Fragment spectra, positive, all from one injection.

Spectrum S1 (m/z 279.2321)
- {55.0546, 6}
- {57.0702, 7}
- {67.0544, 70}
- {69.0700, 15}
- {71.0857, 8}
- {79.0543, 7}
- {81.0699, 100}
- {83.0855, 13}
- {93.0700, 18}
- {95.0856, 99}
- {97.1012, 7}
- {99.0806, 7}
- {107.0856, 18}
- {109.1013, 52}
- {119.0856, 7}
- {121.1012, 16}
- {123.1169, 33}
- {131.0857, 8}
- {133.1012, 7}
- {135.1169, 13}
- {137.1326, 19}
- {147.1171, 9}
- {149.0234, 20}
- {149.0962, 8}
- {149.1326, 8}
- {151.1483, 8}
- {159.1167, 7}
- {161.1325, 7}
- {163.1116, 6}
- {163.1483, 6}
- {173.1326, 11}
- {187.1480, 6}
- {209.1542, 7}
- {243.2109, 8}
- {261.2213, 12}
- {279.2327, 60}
The ion is C18H31O2+. Class: Fatty Acyls. Estimated probability 1.00. Eluted at 8.4 min.
Annotated peaks: 279.2327 C18H31O2+ (precursor) | 261.2213 C18H29O+ (loss of H2O) | 243.2109 C18H27+ (loss of 2 H2O) | 209.1542 C13H21O2+ (loss of C5H10) | 163.1483 C12H19+ | 163.1116 C11H15O+ | 161.1325 C12H17+ | 151.1483 C11H19+ | 149.1326 C11H17+ | 149.0962 C10H13O+ | 147.1171 C11H15+ | 137.1326 C10H17+ | 135.1169 C10H15+ | 131.0857 C10H11+ | 119.0856 C9H11+ | 109.1013 C8H13+ | 107.0856 C8H11+ | 99.0806 C6H11O+ | 97.1012 C7H13+ | 95.0856 C7H11+ | 93.0700 C7H9+ | 83.0855 C6H11+ | 81.0699 C6H9+ | 79.0543 C6H7+ | 71.0857 C5H11+ | 69.0700 C5H9+ | 67.0544 C5H7+ | 57.0702 C4H9+ | 55.0546 C4H7+

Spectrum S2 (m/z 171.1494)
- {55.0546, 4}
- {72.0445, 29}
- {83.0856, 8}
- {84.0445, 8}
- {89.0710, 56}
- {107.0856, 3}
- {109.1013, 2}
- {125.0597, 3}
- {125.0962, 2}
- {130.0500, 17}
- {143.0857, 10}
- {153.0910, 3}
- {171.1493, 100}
Ion C9H19N2O+, likely [M+H]+ of C9H18N2O; structure open. Estimated probability 0.93. Eluted at 8.3 min.
Structure candidates for C9H18N2O [M+H]+, most likely first: 3-Cyclohexyl-1,1-dimethylurea, CN(C)C(=O)NC1CCCCC1, p=0.14 | something else, p=0.86
Annotated peaks: 171.1493 C9H19N2O+ (precursor) | 125.0962 C8H13O+ (loss of CH6N2) | 109.1013 C8H13+ (loss of CH6N2O) | 107.0856 C8H11+ (loss of CH8N2O) | 89.0710 C3H9N2O+ (loss of C6H10) | 84.0445 C4H6NO+ (loss of C5H13N) | 83.0856 C6H11+ (loss of C3H8N2O) | 72.0445 C3H6NO+ (loss of C6H13N) | 55.0546 C4H7+

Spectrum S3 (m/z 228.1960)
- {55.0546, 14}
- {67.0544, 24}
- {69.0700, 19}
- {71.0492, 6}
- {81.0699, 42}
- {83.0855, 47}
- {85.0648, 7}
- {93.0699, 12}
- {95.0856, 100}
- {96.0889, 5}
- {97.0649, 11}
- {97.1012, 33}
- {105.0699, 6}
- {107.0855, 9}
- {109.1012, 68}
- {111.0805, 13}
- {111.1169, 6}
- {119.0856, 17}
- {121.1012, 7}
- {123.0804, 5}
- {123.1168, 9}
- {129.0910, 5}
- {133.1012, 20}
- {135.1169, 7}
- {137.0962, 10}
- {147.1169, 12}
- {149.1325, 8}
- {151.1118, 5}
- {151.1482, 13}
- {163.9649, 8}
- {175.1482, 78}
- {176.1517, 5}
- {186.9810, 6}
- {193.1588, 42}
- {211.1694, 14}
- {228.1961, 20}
The ion is C13H26NO2+. Estimated probability 1.00. Eluted at 8.3 min.
Annotated peaks: 228.1961 C13H26NO2+ (precursor) | 211.1694 C13H23O2+ (loss of NH3) | 193.1588 C13H21O+ (loss of H2O + NH3) | 175.1482 C13H19+ (loss of 2 H2O + NH3) | 151.1482 C11H19+ (loss of C2H7NO2) | 151.1118 C10H15O+ (loss of C3H11NO) | 149.1325 C11H17+ (loss of C2H9NO2) | 147.1169 C11H15+ (loss of C2H11NO2) | 135.1169 C10H15+ (loss of C3H11NO2) | 129.0910 C7H13O2+ (loss of C6H13N) | 123.0804 C8H11O+ | 119.0856 C9H11+ | 111.1169 C8H15+ | 111.0805 C7H11O+ | 109.1012 C8H13+ | 107.0855 C8H11+ | 105.0699 C8H9+ | 97.1012 C7H13+ | 97.0649 C6H9O+ | 95.0856 C7H11+ | 93.0699 C7H9+ | 85.0648 C5H9O+ | 83.0855 C6H11+ | 81.0699 C6H9+ | 71.0492 C4H7O+ | 69.0700 C5H9+ | 67.0544 C5H7+ | 55.0546 C4H7+

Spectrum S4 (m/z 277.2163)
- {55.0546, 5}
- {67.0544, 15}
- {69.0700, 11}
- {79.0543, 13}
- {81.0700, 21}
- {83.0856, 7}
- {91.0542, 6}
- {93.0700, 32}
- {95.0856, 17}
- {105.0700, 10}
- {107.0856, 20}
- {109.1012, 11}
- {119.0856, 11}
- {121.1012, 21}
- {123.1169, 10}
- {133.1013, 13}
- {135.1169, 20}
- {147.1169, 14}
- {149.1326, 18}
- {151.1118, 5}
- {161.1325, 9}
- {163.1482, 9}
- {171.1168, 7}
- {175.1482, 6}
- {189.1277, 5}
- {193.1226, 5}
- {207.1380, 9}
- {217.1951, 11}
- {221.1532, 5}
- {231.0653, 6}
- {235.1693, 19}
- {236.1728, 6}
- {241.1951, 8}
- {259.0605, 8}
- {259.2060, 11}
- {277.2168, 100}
The ion is C18H29O2+. May be an in-source fragment. Estimated probability 1.00. Eluted at 8.5 min.
Annotated peaks: 277.2168 C18H29O2+ (precursor) | 259.2060 C18H27O+ (loss of H2O) | 241.1951 C18H25+ (loss of 2 H2O) | 235.1693 C15H23O2+ (loss of C3H6) | 221.1532 C14H21O2+ (loss of C4H8) | 217.1951 C16H25+ (loss of C2H4O2) | 207.1380 C13H19O2+ (loss of C5H10) | 193.1226 C12H17O2+ (loss of C6H12) | 189.1277 C13H17O+ (loss of C5H12O) | 175.1482 C13H19+ | 163.1482 C12H19+ | 161.1325 C12H17+ | 151.1118 C10H15O+ | 149.1326 C11H17+ | 147.1169 C11H15+ | 135.1169 C10H15+ | 119.0856 C9H11+ | 109.1012 C8H13+ | 107.0856 C8H11+ | 105.0700 C8H9+ | 95.0856 C7H11+ | 93.0700 C7H9+ | 91.0542 C7H7+ | 83.0856 C6H11+ | 81.0700 C6H9+ | 79.0543 C6H7+ | 69.0700 C5H9+ | 67.0544 C5H7+ | 55.0546 C4H7+

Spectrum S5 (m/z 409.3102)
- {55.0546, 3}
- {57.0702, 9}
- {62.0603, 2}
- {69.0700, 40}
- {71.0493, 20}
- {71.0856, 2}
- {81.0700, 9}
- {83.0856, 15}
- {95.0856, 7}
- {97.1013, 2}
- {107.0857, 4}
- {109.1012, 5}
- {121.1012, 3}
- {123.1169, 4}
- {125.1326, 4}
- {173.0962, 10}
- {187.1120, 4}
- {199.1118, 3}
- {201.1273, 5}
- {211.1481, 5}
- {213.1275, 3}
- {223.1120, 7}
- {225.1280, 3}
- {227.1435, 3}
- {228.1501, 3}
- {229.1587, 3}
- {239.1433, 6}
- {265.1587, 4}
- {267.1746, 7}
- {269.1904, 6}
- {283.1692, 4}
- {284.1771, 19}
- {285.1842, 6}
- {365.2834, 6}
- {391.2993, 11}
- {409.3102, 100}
Ion formula probably C28H41O2+. Estimated probability 0.89. Eluted at 8.4 min.
Annotated peaks: 409.3102 C28H41O2+ (precursor) | 391.2993 C28H39O+ (loss of H2O) | 365.2834 C26H37O+ (loss of C2H4O) | 285.1842 C19H25O2+ | 284.1771 C19H24O2+• | 283.1692 C19H23O2+ | 269.1904 C19H25O+ | 267.1746 C19H23O+ | 265.1587 C19H21O+ | 239.1433 C17H19O+ | 229.1587 C16H21O+ | 227.1435 C16H19O+ | 225.1280 C16H17O+ | 223.1120 C16H15O+ | 213.1275 C15H17O+ | 211.1481 C16H19+ | 201.1273 C14H17O+ | 199.1118 C14H15O+ | 187.1120 C13H15O+ | 173.0962 C12H13O+ | 125.1326 C9H17+ | 109.1012 C8H13+ | 107.0857 C8H11+ | 97.1013 C7H13+ | 95.0856 C7H11+ | 83.0856 C6H11+ | 81.0700 C6H9+ | 71.0856 C5H11+ | 71.0493 C4H7O+ | 69.0700 C5H9+ | 57.0702 C4H9+ | 55.0546 C4H7+

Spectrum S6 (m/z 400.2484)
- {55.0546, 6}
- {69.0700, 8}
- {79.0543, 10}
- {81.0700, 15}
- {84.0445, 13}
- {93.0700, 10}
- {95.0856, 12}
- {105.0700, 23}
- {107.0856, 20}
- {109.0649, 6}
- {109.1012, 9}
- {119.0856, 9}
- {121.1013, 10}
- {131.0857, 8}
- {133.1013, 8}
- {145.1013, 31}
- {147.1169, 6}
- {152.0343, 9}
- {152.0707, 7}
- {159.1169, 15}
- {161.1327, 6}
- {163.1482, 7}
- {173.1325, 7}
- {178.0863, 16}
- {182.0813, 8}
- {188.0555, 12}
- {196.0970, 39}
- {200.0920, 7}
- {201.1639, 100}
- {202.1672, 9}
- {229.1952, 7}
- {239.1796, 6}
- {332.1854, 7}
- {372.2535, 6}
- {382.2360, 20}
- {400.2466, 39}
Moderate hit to Altersetin, OC(=C1C(=O)C(C(C)O)N=C1O)C1(C)C(C=CC=CC)C=CC2CC(C)CCC21; C24H33NO4 as [M+H]+. The formula is firmer than the structure. Ambiguous: CC=CC=CC1C=CC2CC(C)CCC2C1(C)C(=O)c1c(O)[nH]c(C(C)O)c1O fits too. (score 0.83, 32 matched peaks). Eluted at 8.4 min.
Annotated peaks: 400.2466 C24H34NO4+ (precursor) | 332.1854 C19H26NO4+ (loss of C5H8) | 201.1639 C15H21+ | 196.0970 C10H14NO3+ | 182.0813 C9H12NO3+ | 178.0863 C10H12NO2+ | 173.1325 C13H17+ | 163.1482 C12H19+ | 161.1327 C12H17+ | 159.1169 C12H15+ | 152.0707 C8H10NO2+ | 152.0343 C7H6NO3+ | 147.1169 C11H15+ | 145.1013 C11H13+ | 131.0857 C10H11+ | 119.0856 C9H11+ | 109.1012 C8H13+ | 107.0856 C8H11+ | 105.0700 C8H9+ | 95.0856 C7H11+ | 93.0700 C7H9+ | 84.0445 C4H6NO+ | 81.0700 C6H9+ | 79.0543 C6H7+

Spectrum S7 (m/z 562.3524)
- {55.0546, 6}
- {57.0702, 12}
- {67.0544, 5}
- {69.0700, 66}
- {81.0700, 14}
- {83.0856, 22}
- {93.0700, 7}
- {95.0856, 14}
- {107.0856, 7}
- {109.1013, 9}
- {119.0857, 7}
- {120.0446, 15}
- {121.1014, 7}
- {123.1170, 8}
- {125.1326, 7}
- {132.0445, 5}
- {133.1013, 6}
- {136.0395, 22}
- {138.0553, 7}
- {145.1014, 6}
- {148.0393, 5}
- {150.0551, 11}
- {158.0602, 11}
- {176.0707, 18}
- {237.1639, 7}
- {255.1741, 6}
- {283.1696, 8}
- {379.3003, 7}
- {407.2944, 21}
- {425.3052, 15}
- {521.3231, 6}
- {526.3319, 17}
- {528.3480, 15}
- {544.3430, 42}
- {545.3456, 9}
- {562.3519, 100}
Level 4: C35H48NO5+. Eluted at 8.4 min.
Annotated peaks: 562.3519 C35H48NO5+ (precursor) | 544.3430 C35H46NO4+ (loss of H2O) | 526.3319 C35H44NO3+ (loss of 2 H2O) | 425.3052 C28H41O3+ | 407.2944 C28H39O2+ | 379.3003 C27H39O+ | 283.1696 C19H23O2+ | 255.1741 C18H23O+ | 237.1639 C18H21+ | 176.0707 C10H10NO2+ | 158.0602 C10H8NO+ | 150.0551 C8H8NO2+ | 148.0393 C8H6NO2+ | 145.1014 C11H13+ | 138.0553 C7H8NO2+ | 136.0395 C7H6NO2+ | 132.0445 C8H6NO+ | 125.1326 C9H17+ | 120.0446 C7H6NO+ | 119.0857 C9H11+ | 109.1013 C8H13+ | 107.0856 C8H11+ | 95.0856 C7H11+ | 93.0700 C7H9+ | 83.0856 C6H11+ | 81.0700 C6H9+ | 69.0700 C5H9+ | 67.0544 C5H7+ | 57.0702 C4H9+ | 55.0546 C4H7+

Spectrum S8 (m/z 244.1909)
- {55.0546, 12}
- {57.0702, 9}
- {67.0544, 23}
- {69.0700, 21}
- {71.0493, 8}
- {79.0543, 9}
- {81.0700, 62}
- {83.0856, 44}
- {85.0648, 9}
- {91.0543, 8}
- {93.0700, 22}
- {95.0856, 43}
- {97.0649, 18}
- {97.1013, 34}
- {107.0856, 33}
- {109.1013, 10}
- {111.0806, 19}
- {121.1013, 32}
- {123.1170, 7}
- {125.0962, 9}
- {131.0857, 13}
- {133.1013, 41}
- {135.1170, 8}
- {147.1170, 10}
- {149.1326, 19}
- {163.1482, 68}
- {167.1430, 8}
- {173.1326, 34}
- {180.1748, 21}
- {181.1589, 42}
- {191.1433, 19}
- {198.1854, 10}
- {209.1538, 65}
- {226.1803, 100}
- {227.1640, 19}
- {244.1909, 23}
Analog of Brassylic acid (O=C(O)CCCCCCCCCCCC(=O)O); mass difference -0.9840, +HN -O. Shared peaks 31, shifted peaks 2. Formula C13H25NO3, [M+H]+. Most simply O replaced by NH (such as acid to amide), position undetermined. Treat the relationship as a lead only. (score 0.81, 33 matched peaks). Eluted at 8.3 min.
Annotated peaks: 244.1909 C13H26NO3+ (precursor) | 227.1640 C13H23O3+ (loss of NH3) | 226.1803 C13H24NO2+ (loss of H2O) | 209.1538 C13H21O2+ (loss of H2O + NH3) | 198.1854 C12H24NO+ (loss of CH2O2) | 191.1433 C13H19O+ (loss of 2 H2O + NH3) | 181.1589 C12H21O+ (loss of CH5NO2) | 180.1748 C12H22N+ (loss of CH2O2 + H2O) | 173.1326 C13H17+ (loss of H9NO3) | 163.1482 C12H19+ (loss of CH7NO3) | 149.1326 C11H17+ (loss of C2H9NO3) | 147.1170 C11H15+ (loss of C2H11NO3) | 135.1170 C10H15+ | 131.0857 C10H11+ | 125.0962 C8H13O+ | 111.0806 C7H11O+ | 109.1013 C8H13+ | 107.0856 C8H11+ | 97.1013 C7H13+ | 97.0649 C6H9O+ | 95.0856 C7H11+ | 93.0700 C7H9+ | 91.0543 C7H7+ | 85.0648 C5H9O+ | 83.0856 C6H11+ | 81.0700 C6H9+ | 79.0543 C6H7+ | 71.0493 C4H7O+ | 69.0700 C5H9+ | 67.0544 C5H7+ | 57.0702 C4H9+ | 55.0546 C4H7+

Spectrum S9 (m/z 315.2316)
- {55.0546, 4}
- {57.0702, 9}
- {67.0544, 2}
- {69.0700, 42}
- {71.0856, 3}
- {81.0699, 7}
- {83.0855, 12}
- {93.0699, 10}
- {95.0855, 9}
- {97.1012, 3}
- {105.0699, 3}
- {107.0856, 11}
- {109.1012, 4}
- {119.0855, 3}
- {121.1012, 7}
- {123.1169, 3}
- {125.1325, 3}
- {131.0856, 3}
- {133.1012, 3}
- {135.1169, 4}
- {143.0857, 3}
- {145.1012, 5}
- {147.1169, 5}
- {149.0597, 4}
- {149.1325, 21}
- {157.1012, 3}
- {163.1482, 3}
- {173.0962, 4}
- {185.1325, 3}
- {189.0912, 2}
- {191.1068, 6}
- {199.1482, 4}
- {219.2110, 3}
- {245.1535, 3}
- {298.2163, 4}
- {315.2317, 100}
The ion is C21H31O2+. Estimated probability 1.00. Eluted at 8.5 min.
Annotated peaks: 315.2317 C21H31O2+ (precursor) | 245.1535 C16H21O2+ (loss of C5H10) | 219.2110 C16H27+ (loss of C5H4O2) | 199.1482 C15H19+ | 191.1068 C12H15O2+ | 189.0912 C12H13O2+ | 185.1325 C14H17+ | 173.0962 C12H13O+ | 163.1482 C12H19+ | 157.1012 C12H13+ | 149.1325 C11H17+ | 149.0597 C9H9O2+ | 147.1169 C11H15+ | 145.1012 C11H13+ | 143.0857 C11H11+ | 135.1169 C10H15+ | 131.0856 C10H11+ | 125.1325 C9H17+ | 119.0855 C9H11+ | 109.1012 C8H13+ | 107.0856 C8H11+ | 105.0699 C8H9+ | 97.1012 C7H13+ | 95.0855 C7H11+ | 93.0699 C7H9+ | 83.0855 C6H11+ | 81.0699 C6H9+ | 71.0856 C5H11+ | 69.0700 C5H9+ | 67.0544 C5H7+ | 57.0702 C4H9+ | 55.0546 C4H7+

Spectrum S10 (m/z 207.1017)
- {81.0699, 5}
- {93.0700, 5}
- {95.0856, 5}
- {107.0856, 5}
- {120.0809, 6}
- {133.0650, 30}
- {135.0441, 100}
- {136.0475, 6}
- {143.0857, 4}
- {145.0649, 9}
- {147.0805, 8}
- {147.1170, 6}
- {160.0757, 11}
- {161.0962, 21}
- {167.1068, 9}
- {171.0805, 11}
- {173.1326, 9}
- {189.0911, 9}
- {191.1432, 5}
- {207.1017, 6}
The ion is C12H15O3+. Estimated probability 0.99. Eluted at 8.5 min.
Annotated peaks: 207.1017 C12H15O3+ (precursor) | 189.0911 C12H13O2+ (loss of H2O) | 171.0805 C12H11O+ (loss of 2 H2O) | 161.0962 C11H13O+ (loss of CH2O2) | 147.0805 C10H11O+ (loss of C2H4O2) | 145.0649 C10H9O+ (loss of C2H6O2) | 143.0857 C11H11+ (loss of CH2O2 + H2O) | 135.0441 C8H7O2+ (loss of C4H8O) | 133.0650 C9H9O+ (loss of C3H6O2) | 107.0856 C8H11+ | 95.0856 C7H11+ | 93.0700 C7H9+ | 81.0699 C6H9+

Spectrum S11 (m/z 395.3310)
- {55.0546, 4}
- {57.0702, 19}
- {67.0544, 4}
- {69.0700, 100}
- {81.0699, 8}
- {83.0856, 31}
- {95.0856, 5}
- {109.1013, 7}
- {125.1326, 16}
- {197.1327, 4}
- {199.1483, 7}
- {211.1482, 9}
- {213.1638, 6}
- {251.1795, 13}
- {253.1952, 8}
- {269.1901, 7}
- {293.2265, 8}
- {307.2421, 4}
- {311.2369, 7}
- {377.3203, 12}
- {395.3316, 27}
The ion is C28H43O+. Class: Steroids and steroid derivatives. Estimated probability 1.00. Eluted at 8.4 min.
Annotated peaks: 395.3316 C28H43O+ (precursor) | 377.3203 C28H41+ (loss of H2O) | 311.2369 C22H31O+ (loss of C6H12) | 307.2421 C23H31+ (loss of C5H12O) | 293.2265 C22H29+ | 269.1901 C19H25O+ | 253.1952 C19H25+ | 251.1795 C19H23+ | 213.1638 C16H21+ | 211.1482 C16H19+ | 199.1483 C15H19+ | 197.1327 C15H17+ | 125.1326 C9H17+ | 109.1013 C8H13+ | 95.0856 C7H11+ | 83.0856 C6H11+ | 81.0699 C6H9+ | 69.0700 C5H9+ | 67.0544 C5H7+ | 57.0702 C4H9+ | 55.0546 C4H7+

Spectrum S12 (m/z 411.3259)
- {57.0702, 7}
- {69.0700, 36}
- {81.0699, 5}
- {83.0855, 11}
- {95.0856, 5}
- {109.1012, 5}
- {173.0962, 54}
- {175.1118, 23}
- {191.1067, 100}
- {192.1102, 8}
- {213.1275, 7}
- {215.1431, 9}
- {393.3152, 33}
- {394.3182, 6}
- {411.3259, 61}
The ion is C28H43O2+. Estimated probability 0.98. Eluted at 8.4 min.
Annotated peaks: 411.3259 C28H43O2+ (precursor) | 393.3152 C28H41O+ (loss of H2O) | 215.1431 C15H19O+ | 213.1275 C15H17O+ | 191.1067 C12H15O2+ | 175.1118 C12H15O+ | 173.0962 C12H13O+ | 109.1012 C8H13+ | 95.0856 C7H11+ | 83.0855 C6H11+ | 81.0699 C6H9+ | 69.0700 C5H9+ | 57.0702 C4H9+

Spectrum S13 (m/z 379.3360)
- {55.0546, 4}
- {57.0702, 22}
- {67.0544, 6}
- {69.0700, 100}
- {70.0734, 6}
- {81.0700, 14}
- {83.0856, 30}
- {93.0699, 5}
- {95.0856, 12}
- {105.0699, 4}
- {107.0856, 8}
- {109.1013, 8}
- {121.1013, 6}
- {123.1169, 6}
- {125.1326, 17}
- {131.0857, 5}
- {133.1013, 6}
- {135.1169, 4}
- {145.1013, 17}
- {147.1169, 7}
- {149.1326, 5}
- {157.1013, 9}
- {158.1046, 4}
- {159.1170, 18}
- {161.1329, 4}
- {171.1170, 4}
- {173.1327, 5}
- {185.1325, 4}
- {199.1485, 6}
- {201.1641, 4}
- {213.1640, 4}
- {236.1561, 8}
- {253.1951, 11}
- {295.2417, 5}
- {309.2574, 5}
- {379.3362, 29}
The ion is C28H43+. Estimated probability 1.00. Eluted at 8.4 min.
Structure candidates, most likely first: Ergosterol, CC(C)C(C)C=CC(C)C1CCC2C3=CC=C4CC(O)CCC4(C)C3CCC21C as [M+H-H2O]+, p=0.26 | CC(C)C(C)C=CC(C)C1CCC2C3C(O)C=C4CC(O)CCC4(C)C3CCC12C as [M+H-2H2O]+, p=0.08 | CC1=C(C=CC2=CCCC3(C)C2CCC3C(C)C=CC(C)C(C)C)CC(O)CC1 as [M+H-H2O]+, p=0.04 | ergosta-7,22-diene-3beta,6beta-diol, CC(C)C(C)C=CC(C)C1CCC2C3=CC(O)C4CC(O)CCC4(C)C3CCC21C as [M+H-2H2O]+, p=0.03 | something else, p=0.59
Annotated peaks: 379.3362 C28H43+ (precursor) | 309.2574 C23H33+ (loss of C5H10) | 295.2417 C22H31+ (loss of C6H12) | 253.1951 C19H25+ | 213.1640 C16H21+ | 201.1641 C15H21+ | 199.1485 C15H19+ | 185.1325 C14H17+ | 173.1327 C13H17+ | 171.1170 C13H15+ | 161.1329 C12H17+ | 159.1170 C12H15+ | 157.1013 C12H13+ | 149.1326 C11H17+ | 147.1169 C11H15+ | 145.1013 C11H13+ | 135.1169 C10H15+ | 131.0857 C10H11+ | 125.1326 C9H17+ | 109.1013 C8H13+ | 107.0856 C8H11+ | 105.0699 C8H9+ | 95.0856 C7H11+ | 93.0699 C7H9+ | 83.0856 C6H11+ | 81.0700 C6H9+ | 69.0700 C5H9+ | 67.0544 C5H7+ | 57.0702 C4H9+ | 55.0546 C4H7+

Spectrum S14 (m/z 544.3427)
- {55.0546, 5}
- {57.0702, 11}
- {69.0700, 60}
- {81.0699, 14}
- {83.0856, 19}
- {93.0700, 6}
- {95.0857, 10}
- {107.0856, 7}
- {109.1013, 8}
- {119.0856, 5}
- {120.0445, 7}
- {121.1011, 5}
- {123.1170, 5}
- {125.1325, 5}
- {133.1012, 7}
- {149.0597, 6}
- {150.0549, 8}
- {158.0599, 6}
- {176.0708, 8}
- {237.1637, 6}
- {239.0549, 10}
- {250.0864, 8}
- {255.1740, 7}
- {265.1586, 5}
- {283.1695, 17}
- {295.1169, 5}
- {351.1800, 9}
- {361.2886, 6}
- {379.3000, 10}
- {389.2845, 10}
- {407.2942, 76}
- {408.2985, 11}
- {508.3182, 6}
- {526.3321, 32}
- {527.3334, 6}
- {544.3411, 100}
Precursor ion composition C35H46NO4+; no structure assigned. Eluted at 8.5 min.
Annotated peaks: 544.3411 C35H46NO4+ (precursor) | 526.3321 C35H44NO3+ (loss of H2O) | 407.2942 C28H39O2+ | 389.2845 C28H37O+ | 379.3000 C27H39O+ | 361.2886 C27H37+ | 283.1695 C19H23O2+ | 265.1586 C19H21O+ | 255.1740 C18H23O+ | 250.0864 C16H12NO2+ | 237.1637 C18H21+ | 176.0708 C10H10NO2+ | 158.0599 C10H8NO+ | 150.0549 C8H8NO2+ | 149.0597 C9H9O2+ | 125.1325 C9H17+ | 120.0445 C7H6NO+ | 119.0856 C9H11+ | 109.1013 C8H13+ | 107.0856 C8H11+ | 95.0857 C7H11+ | 93.0700 C7H9+ | 83.0856 C6H11+ | 81.0699 C6H9+ | 69.0700 C5H9+ | 57.0702 C4H9+ | 55.0546 C4H7+

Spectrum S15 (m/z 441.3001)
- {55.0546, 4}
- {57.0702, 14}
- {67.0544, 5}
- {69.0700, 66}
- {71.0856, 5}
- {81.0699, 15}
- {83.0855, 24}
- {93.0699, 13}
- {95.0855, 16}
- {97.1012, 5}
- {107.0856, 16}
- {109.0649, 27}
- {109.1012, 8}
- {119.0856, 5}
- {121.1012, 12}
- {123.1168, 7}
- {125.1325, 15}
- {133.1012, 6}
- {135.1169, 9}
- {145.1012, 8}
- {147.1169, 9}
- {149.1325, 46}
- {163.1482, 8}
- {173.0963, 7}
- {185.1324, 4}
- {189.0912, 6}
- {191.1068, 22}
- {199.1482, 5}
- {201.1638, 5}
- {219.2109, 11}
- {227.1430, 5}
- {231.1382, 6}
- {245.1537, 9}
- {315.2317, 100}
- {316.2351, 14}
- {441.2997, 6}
Ion formula probably C28H41O4+. Estimated probability 0.88. Eluted at 8.5 min.
Annotated peaks: 441.2997 C28H41O4+ (precursor) | 315.2317 C21H31O2+ | 245.1537 C16H21O2+ | 231.1382 C15H19O2+ | 227.1430 C16H19O+ | 219.2109 C16H27+ | 201.1638 C15H21+ | 199.1482 C15H19+ | 191.1068 C12H15O2+ | 189.0912 C12H13O2+ | 185.1324 C14H17+ | 173.0963 C12H13O+ | 163.1482 C12H19+ | 149.1325 C11H17+ | 147.1169 C11H15+ | 145.1012 C11H13+ | 135.1169 C10H15+ | 125.1325 C9H17+ | 119.0856 C9H11+ | 109.1012 C8H13+ | 109.0649 C7H9O+ | 107.0856 C8H11+ | 97.1012 C7H13+ | 95.0855 C7H11+ | 93.0699 C7H9+ | 83.0855 C6H11+ | 81.0699 C6H9+ | 71.0856 C5H11+ | 69.0700 C5H9+ | 67.0544 C5H7+ | 57.0702 C4H9+ | 55.0546 C4H7+

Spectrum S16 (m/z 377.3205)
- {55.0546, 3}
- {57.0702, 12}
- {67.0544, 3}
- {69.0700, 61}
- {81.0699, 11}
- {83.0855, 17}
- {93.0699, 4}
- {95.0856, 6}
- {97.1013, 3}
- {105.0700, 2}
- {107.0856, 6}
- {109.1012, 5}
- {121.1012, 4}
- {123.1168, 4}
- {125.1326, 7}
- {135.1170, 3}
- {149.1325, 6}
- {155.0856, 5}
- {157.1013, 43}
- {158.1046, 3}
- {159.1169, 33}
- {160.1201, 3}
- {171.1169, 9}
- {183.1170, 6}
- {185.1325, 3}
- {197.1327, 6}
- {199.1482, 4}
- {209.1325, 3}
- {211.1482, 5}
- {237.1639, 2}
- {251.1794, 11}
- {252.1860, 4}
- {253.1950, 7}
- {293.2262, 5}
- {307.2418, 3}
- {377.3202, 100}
The ion is C28H41+. Estimated probability 0.99. Eluted at 8.4 min.
Annotated peaks: 377.3202 C28H41+ (precursor) | 307.2418 C23H31+ (loss of C5H10) | 293.2262 C22H29+ (loss of C6H12) | 253.1950 C19H25+ | 251.1794 C19H23+ | 237.1639 C18H21+ | 211.1482 C16H19+ | 209.1325 C16H17+ | 199.1482 C15H19+ | 197.1327 C15H17+ | 185.1325 C14H17+ | 183.1170 C14H15+ | 171.1169 C13H15+ | 159.1169 C12H15+ | 157.1013 C12H13+ | 155.0856 C12H11+ | 149.1325 C11H17+ | 135.1170 C10H15+ | 125.1326 C9H17+ | 109.1012 C8H13+ | 107.0856 C8H11+ | 105.0700 C8H9+ | 97.1013 C7H13+ | 95.0856 C7H11+ | 93.0699 C7H9+ | 83.0855 C6H11+ | 81.0699 C6H9+ | 69.0700 C5H9+ | 67.0544 C5H7+ | 57.0702 C4H9+ | 55.0546 C4H7+

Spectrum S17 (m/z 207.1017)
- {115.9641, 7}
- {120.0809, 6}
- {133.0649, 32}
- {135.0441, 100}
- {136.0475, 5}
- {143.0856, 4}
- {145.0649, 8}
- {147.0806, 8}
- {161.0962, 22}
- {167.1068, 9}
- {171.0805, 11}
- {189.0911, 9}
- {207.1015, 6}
The ion is C12H15O3+. Estimated probability 0.99. Eluted at 8.3 min.
Annotated peaks: 207.1015 C12H15O3+ (precursor) | 189.0911 C12H13O2+ (loss of H2O) | 171.0805 C12H11O+ (loss of 2 H2O) | 161.0962 C11H13O+ (loss of CH2O2) | 147.0806 C10H11O+ (loss of C2H4O2) | 145.0649 C10H9O+ (loss of C2H6O2) | 143.0856 C11H11+ (loss of CH2O2 + H2O) | 135.0441 C8H7O2+ (loss of C4H8O) | 133.0649 C9H9O+ (loss of C3H6O2)

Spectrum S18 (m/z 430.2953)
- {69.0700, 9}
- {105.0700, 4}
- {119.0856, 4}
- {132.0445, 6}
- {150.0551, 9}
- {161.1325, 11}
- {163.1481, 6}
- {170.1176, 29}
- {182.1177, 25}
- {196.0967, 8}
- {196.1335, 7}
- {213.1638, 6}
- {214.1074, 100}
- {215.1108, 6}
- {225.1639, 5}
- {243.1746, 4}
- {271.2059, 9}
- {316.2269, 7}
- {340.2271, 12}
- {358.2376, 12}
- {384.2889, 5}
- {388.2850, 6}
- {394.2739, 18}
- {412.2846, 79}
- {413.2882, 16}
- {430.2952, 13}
C26H39NO4, [M+H]+, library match (level 2). SMILES CCC(C)c1c(O)c(C(=O)C2C3C(C)CC(C)CC3C=CC2C2(C)OC2C)c(O)n1C. Eluted at 8.4 min.
Annotated peaks: 430.2952 C26H40NO4+ (precursor) | 412.2846 C26H38NO3+ (loss of H2O) | 394.2739 C26H36NO2+ (loss of 2 H2O) | 388.2850 C24H38NO3+ (loss of C2H2O) | 384.2889 C25H38NO2+ (loss of CH2O2) | 358.2376 C22H32NO3+ (loss of C4H8O) | 340.2271 C22H30NO2+ (loss of C4H10O2) | 316.2269 C20H30NO2+ | 243.1746 C17H23O+ | 225.1639 C17H21+ | 214.1074 C10H16NO4+ | 213.1638 C16H21+ | 196.1335 C11H18NO2+ | 196.0967 C10H14NO3+ | 182.1177 C10H16NO2+ | 170.1176 C9H16NO2+ | 163.1481 C12H19+ | 161.1325 C12H17+ | 119.0856 C9H11+ | 105.0700 C8H9+ | 69.0700 C5H9+

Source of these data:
Sample origin: Alternaria
Instrument: Q Exactive
Preparation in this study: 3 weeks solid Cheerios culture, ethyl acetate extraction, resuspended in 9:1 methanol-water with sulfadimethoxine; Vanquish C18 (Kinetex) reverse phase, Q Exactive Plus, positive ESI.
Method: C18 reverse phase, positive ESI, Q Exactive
Time: 3 weeks
Material: fungal culture extract
Extract: ethyl acetate
Title: Chemical and Genetic Fungal Diversity
Keywords: LCMS, ALTERNARIA
Accession: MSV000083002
